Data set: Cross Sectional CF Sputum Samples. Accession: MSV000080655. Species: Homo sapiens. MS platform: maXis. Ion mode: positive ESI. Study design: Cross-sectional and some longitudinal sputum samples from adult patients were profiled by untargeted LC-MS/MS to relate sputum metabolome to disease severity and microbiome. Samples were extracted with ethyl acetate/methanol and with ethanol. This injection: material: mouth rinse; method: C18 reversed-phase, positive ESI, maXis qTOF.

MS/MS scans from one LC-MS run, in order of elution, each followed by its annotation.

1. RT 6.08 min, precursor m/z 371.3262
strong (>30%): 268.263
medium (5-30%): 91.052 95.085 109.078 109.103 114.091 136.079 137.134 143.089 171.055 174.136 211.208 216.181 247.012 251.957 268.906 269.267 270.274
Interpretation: The ion is C21H43N2O3+. Estimated probability 0.99.
Peak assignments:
95.085 C7H11+
114.091 C6H12NO+
268.263 C17H34NO+

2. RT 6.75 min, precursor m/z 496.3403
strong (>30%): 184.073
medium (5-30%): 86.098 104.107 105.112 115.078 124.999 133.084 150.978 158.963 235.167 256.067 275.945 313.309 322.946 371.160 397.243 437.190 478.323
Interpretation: lysophosphatidylcholine; LPC 16:0; C24H50NO7P; [M+H]+.
Peak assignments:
104.107 C5H14NO+
150.978 C3H4O5P+
313.309 C20H41O2+

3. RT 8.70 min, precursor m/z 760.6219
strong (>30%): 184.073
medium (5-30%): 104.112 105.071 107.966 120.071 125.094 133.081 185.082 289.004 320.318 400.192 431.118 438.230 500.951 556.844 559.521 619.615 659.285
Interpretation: Lipid: PC O-35:1 (C43H86NO7P, [M+H]+). Sum composition; the individual chains are not resolved.
Peak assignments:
185.082 C9H13O4+
559.521 C34H72O3P+

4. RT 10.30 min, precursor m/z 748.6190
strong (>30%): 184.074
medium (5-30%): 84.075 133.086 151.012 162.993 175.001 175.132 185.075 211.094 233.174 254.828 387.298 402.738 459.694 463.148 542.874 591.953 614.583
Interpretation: ether phosphatidylcholine; PC O-34:0; C42H86NO7P; [M+H]+. Sum composition; the individual chains are not resolved.
Peak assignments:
175.001 C2H8O7P+
175.132 C9H19O3+
233.174 C12H25O4+
